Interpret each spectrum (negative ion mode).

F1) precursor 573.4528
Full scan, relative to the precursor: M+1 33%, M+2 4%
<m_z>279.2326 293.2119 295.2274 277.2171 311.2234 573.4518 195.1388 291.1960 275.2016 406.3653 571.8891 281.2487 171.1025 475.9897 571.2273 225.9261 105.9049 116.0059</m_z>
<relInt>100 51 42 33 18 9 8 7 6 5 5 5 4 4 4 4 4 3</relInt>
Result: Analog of *OC(C=CCCCCCC)CCCCCCC(=O)O with * = one 18:2 acyl chain; mass difference +42.0106, +C2H2O. 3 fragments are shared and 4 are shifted. Likely C36H62O5, observed as [M-H]-. The formula is firmer than the structure. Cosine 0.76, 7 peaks. tR 9.5 min. CE 30.
Annotated peaks: 573.4518 C36H61O5- (precursor) | 311.2234 C18H31O4- | 295.2274 C18H31O3- | 293.2119 C18H29O3- | 291.1960 C18H27O3- | 279.2326 C18H31O2- | 277.2171 C18H29O2- | 275.2016 C18H27O2-

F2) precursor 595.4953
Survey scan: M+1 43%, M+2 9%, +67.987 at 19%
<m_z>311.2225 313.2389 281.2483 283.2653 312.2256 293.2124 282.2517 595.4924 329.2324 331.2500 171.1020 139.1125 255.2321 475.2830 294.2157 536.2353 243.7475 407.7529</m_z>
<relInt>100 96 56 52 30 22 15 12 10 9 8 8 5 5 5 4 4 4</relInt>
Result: Composition C36H67O6-; not identified further. Estimated probability 0.93. tR 9.5 min. CE 30.
Annotated peaks: 595.4924 C36H67O6- (precursor) | 331.2500 C18H35O5- | 329.2324 C18H33O5- | 313.2389 C18H33O4- | 311.2225 C18H31O4- | 293.2124 C18H29O3- | 283.2653 C18H35O2- | 281.2483 C18H33O2- | 255.2321 C16H31O2- | 171.1020 C9H15O3- | 139.1125 C9H15O-

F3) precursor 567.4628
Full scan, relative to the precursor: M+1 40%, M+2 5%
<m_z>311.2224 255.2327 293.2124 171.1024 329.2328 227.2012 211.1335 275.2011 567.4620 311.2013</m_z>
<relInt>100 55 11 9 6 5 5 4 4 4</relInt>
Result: Composition C34H63O6-; not identified further. Likely class: Fatty Acyls. Estimated probability 0.99. tR 9.5 min. CE 30.
Annotated peaks: 567.4620 C34H63O6- (precursor) | 329.2328 C18H33O5- | 311.2224 C18H31O4- | 293.2124 C18H29O3- | 255.2327 C16H31O2- | 227.2012 C14H27O2- | 211.1335 C12H19O3- | 171.1024 C9H15O3-

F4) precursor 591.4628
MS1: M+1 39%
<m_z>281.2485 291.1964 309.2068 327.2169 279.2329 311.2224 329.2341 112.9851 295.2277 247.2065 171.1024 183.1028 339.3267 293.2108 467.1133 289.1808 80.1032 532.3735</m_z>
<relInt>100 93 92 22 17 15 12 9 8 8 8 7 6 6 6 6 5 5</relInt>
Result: Composition C36H63O6-; not identified further. Likely class: Fatty Acyls. Estimated probability 0.99. tR 9.5 min. CE 30.
Annotated peaks: 339.3267 C22H43O2- | 329.2341 C18H33O5- | 327.2169 C18H31O5- | 311.2224 C18H31O4- | 309.2068 C18H29O4- | 295.2277 C18H31O3- | 293.2108 C18H29O3- | 291.1964 C18H27O3- | 289.1808 C18H25O3- | 281.2485 C18H33O2- | 279.2329 C18H31O2- | 247.2065 C17H27O- | 183.1028 C10H15O3- | 171.1024 C9H15O3-

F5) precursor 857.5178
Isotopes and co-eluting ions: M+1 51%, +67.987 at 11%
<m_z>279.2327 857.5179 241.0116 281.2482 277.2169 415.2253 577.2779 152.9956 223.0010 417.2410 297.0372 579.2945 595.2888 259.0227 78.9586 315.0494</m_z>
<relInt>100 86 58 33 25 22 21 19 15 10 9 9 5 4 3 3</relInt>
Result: Level 3: PI 18:2_18:2 | C45H79O13P | [M-H]-. tR 9.6 min. CE 30.
Annotated peaks: 857.5179 C45H78O13P- (precursor) | 595.2888 C27H48O12P- | 579.2945 C27H48O11P- | 577.2779 C27H46O11P- | 297.0372 C9H14O9P- | 281.2482 C18H33O2- | 279.2327 C18H31O2- | 277.2169 C18H29O2- | 259.0227 C6H12O9P- | 241.0116 C6H10O8P- | 223.0010 C6H8O7P- | 152.9956 C3H6O5P-

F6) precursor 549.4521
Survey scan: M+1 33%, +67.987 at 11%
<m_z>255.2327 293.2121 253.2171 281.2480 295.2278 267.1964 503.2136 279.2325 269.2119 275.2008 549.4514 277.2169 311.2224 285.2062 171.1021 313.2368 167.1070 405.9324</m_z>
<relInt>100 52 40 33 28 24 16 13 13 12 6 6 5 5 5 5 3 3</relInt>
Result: Composition C34H61O5-; not identified further. Likely class: Fatty Acyls. Estimated probability 0.97. tR 9.5 min. CE 30.
Annotated peaks: 549.4514 C34H61O5- (precursor) | 313.2368 C18H33O4- | 311.2224 C18H31O4- | 295.2278 C18H31O3- | 293.2121 C18H29O3- | 285.2062 C16H29O4- | 281.2480 C18H33O2- | 279.2325 C18H31O2- | 277.2169 C18H29O2- | 275.2008 C18H27O2- | 269.2119 C16H29O3- | 267.1964 C16H27O3- | 255.2327 C16H31O2- | 253.2171 C16H29O2- | 171.1021 C9H15O3-

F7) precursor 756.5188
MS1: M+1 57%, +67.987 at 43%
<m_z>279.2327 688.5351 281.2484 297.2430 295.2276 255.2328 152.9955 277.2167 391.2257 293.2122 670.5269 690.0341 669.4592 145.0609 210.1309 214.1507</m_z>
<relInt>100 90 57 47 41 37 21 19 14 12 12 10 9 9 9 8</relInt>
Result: C41H75NO9P-; most likely C41H76NO9P as [M-H]-. No structure assigned. Likely class: Glycerophospholipids. Estimated probability 0.90. tR 9.5 min. CE 30.
Annotated peaks: 297.2430 C18H33O3- | 295.2276 C18H31O3- | 293.2122 C18H29O3- | 281.2484 C18H33O2- | 279.2327 C18H31O2- | 277.2167 C18H29O2- | 255.2328 C16H31O2- | 152.9955 C3H6O5P-

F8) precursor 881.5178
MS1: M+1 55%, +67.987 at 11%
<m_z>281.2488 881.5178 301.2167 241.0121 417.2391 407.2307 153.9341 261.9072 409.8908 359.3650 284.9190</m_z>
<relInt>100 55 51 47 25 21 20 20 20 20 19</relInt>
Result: Level 3: PI 18:1_20:5 | C47H79O13P | [M-H]-. Double-bond positions are not determined. tR 9.6 min. CE 30.
Annotated peaks: 881.5178 C47H78O13P- (precursor) | 417.2391 C21H38O6P- | 301.2167 C20H29O2- | 281.2488 C18H33O2- | 241.0121 C6H10O8P-

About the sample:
Sample origin: Helicoverpa armigera
MS platform: Thermo Fusion Tribrid Orbitrap
Preparation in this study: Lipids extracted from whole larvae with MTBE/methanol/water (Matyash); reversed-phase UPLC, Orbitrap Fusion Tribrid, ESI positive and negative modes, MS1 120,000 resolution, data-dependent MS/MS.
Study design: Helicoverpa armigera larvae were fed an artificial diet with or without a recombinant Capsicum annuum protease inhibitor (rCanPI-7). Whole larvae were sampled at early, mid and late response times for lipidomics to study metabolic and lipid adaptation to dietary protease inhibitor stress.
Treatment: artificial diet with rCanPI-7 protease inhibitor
Method: negative mode
Material: whole larvae
Time: early response (0.5-6 h)
Medium: artificial diet
Dataset: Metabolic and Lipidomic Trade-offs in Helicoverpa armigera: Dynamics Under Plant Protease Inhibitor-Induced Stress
